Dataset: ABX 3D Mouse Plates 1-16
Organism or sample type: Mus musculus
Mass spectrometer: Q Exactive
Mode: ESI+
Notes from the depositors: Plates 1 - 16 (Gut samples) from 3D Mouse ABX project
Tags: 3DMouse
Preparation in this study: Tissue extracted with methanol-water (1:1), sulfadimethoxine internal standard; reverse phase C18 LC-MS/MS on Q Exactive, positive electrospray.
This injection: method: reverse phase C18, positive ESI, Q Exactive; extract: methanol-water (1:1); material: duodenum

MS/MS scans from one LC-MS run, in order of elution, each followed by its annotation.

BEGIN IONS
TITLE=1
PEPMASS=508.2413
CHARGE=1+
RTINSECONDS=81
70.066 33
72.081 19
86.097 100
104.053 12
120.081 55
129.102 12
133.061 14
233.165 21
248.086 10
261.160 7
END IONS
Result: Ion formula C23H34N5O8+; adduct and structure open.
Peak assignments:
m/z 70.066 C4H8N+
m/z 72.081 C4H10N+
m/z 86.097 C5H12N+
m/z 120.081 C8H10N+
m/z 133.061 C4H9N2O3+
m/z 233.165 C14H21N2O+
m/z 261.160 C15H21N2O2+

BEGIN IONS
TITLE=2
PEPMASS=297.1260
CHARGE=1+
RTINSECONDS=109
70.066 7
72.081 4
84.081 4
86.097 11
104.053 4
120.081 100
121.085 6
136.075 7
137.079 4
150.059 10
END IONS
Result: Level 2: H-Phe-Met-OH | C14H20N2O3S | [M+H]+ | CSCCC(NC(=O)C(N)Cc1ccccc1)C(=O)O.
Peak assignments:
m/z 70.066 C4H8N+
m/z 72.081 C4H10N+
m/z 84.081 C5H10N+
m/z 86.097 C5H12N+
m/z 104.053 C4H10NS+ loss of C10H11NO3
m/z 120.081 C8H10N+ phenylalanine immonium
m/z 136.075 C8H10NO+ loss of C6H11NO2S
m/z 150.059 C5H12NO2S+ from *NC(CCSC)C(=O)O

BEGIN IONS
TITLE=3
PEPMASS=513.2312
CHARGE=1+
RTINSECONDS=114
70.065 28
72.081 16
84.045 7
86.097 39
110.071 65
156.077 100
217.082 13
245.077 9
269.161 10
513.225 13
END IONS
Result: Ion formula C21H33N6O9+; adduct and structure open. Likely class: Polypeptides.
Peak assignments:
m/z 70.065 C4H8N+
m/z 72.081 C4H10N+
m/z 84.045 C4H6NO+
m/z 86.097 C5H12N+
m/z 110.071 C5H8N3+
m/z 156.077 C6H10N3O2+
m/z 217.082 C8H13N2O5+
m/z 245.077 C9H13N2O6+
m/z 513.225 precursor

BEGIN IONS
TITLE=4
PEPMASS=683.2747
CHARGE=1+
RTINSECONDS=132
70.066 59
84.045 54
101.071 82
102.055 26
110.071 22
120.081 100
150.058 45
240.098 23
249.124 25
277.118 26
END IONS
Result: Likely formula C29H42N6O11S ([M+H]+, ion C29H43N6O11S+).
Ranked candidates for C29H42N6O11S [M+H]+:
CSCCC(NC(=O)C(CCC(=O)O)NC(=O)C(CCC(N)=O)NC(=O)C(CCC(=O)O)NC(=O)C(N)Cc1ccccc1)C(=O)O (in silico), p=0.17
something else, p=0.83
Peak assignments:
m/z 70.066 C4H8N+
m/z 84.045 C4H6NO+
m/z 101.071 C4H9N2O+
m/z 102.055 C4H8NO2+
m/z 110.071 C5H8N3+
m/z 120.081 C8H10N+
m/z 150.058 C5H12NO2S+
m/z 240.098 C10H14N3O4+
m/z 249.124 C13H17N2O3+
m/z 277.118 C14H17N2O4+

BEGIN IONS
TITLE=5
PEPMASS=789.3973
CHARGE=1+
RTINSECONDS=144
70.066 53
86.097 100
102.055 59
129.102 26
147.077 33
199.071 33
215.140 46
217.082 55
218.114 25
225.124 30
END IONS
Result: Likely formula C33H56N8O14 ([M+H]+, ion C33H57N8O14+).
Peak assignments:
m/z 70.066 C4H8N+
m/z 86.097 C5H12N+
m/z 102.055 C4H8NO2+
m/z 147.077 C5H11N2O3+
m/z 199.071 C8H11N2O4+
m/z 215.140 C10H19N2O3+
m/z 217.082 C8H13N2O5+
m/z 225.124 C11H17N2O3+

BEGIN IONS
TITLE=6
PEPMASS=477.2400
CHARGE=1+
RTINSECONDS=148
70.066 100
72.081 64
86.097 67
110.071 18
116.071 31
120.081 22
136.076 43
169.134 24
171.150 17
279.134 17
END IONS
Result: Likely formula C20H36N4O7S ([M+H]+, ion C20H37N4O7S+).
Peak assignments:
m/z 70.066 C4H8N+
m/z 72.081 C4H10N+
m/z 86.097 C5H12N+
m/z 110.071 C5H8N3+
m/z 116.071 C5H10NO2+
m/z 120.081 C8H10N+
m/z 136.076 C8H10NO+
m/z 169.134 C9H17N2O+
m/z 171.150 C9H19N2O+
m/z 279.134 C14H19N2O4+ loss of C6H18N2O3S

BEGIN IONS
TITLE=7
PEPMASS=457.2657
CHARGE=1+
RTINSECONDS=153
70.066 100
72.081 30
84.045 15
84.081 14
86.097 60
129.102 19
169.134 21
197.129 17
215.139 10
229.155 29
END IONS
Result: Likely formula C21H36N4O7 ([M+H]+, ion C21H37N4O7+).
Peak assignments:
m/z 70.066 C4H8N+
m/z 72.081 C4H10N+
m/z 84.045 C4H6NO+
m/z 84.081 C5H10N+
m/z 86.097 C5H12N+
m/z 169.134 C9H17N2O+
m/z 197.129 C10H17N2O2+
m/z 215.139 C10H19N2O3+
m/z 229.155 C11H21N2O3+

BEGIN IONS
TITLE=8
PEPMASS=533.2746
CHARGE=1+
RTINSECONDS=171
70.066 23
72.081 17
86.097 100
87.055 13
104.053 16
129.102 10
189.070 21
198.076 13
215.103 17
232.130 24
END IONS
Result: Likely formula C22H40N6O7S ([M+H]+, ion C22H41N6O7S+).
Ranked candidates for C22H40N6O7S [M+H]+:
CCC(C)C(NC(=O)CNC(=O)C(N)CCSC)C(=O)NC(CC(N)=O)C(=O)NC(C(=O)O)C(C)C (in silico), p=0.17
something else, p=0.83
Peak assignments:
m/z 70.066 C4H8N+
m/z 72.081 C4H10N+
m/z 86.097 C5H12N+
m/z 87.055 C3H7N2O+
m/z 104.053 C4H10NS+
m/z 198.076 C9H12NO4+
m/z 215.103 C9H15N2O4+
m/z 232.130 C9H18N3O4+

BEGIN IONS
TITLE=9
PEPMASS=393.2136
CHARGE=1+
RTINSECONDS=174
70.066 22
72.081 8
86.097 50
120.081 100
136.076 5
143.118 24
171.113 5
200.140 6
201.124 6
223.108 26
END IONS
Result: Likely formula C19H28N4O5 ([M+H]+, ion C19H29N4O5+).
Peak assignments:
m/z 70.066 C4H8N+
m/z 72.081 C4H10N+
m/z 86.097 C5H12N+
m/z 120.081 C8H10N+
m/z 136.076 C8H10NO+
m/z 143.118 C7H15N2O+
m/z 171.113 C8H15N2O2+
m/z 200.140 C9H18N3O2+ loss of C10H11NO3
m/z 201.124 C9H17N2O3+ loss of C10H12N2O2
m/z 223.108 C11H15N2O3+ loss of C8H14N2O2

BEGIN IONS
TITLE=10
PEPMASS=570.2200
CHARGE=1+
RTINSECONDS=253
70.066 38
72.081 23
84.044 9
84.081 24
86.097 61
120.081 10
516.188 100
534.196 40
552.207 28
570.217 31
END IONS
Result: Formula only (level 4): C26H26F3N9O3, [M+H]+.
Peak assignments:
m/z 70.066 C4H8N+
m/z 72.081 C4H10N+
m/z 84.044 C4H6NO+
m/z 84.081 C5H10N+
m/z 86.097 C5H12N+
m/z 120.081 C8H10N+
m/z 516.188 C26H21F3N9+ loss of 3 H2O
m/z 534.196 C26H23F3N9O+ loss of 2 H2O
m/z 552.207 C26H25F3N9O2+ loss of H2O
m/z 570.217 precursor

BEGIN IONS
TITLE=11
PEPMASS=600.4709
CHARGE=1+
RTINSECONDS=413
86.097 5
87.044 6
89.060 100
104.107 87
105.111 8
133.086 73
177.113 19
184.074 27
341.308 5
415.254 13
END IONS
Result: Ion formula C30H66NO10+; adduct and structure open.
Peak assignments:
m/z 87.044 C4H7O2+
m/z 89.060 C4H9O2+
m/z 133.086 C6H13O3+
m/z 177.113 C8H17O4+
m/z 184.074 C9H12O4+•
m/z 415.254 C18H39O10+ loss of C12H27N

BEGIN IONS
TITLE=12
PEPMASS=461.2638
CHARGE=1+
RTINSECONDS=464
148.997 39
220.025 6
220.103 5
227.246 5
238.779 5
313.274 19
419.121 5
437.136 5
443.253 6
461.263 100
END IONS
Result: Likely formula C21H43O7P ([M+Na]+, ion C21H43NaO7P+).
Ranked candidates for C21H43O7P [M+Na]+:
CCCCCCCCCCCCCCCC(=O)OCC(O)COP(=O)(OC)OC, p=0.24
CCCCCCCCCCCCCCCC(=O)OCC(O)COP(=O)(O)OCC, p=0.22
something else, p=0.54
Peak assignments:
m/z 148.997 C2H7NaO4P+
m/z 313.274 C19H37O3+ loss of C2H6NaO4P
m/z 443.253 C21H41NaO6P+ loss of H2O
m/z 461.263 precursor

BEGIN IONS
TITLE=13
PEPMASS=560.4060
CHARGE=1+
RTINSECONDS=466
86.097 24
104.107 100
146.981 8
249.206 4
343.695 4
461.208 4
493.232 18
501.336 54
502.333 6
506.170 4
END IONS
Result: Likely formula C28H60NO6P ([M+Na]+, ion C28H60NNaO6P+). Another ion of the same compound would help confirm this.
Peak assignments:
m/z 86.097 C5H12N+
m/z 104.107 C5H14NO+
m/z 146.981 C2H5NaO4P+
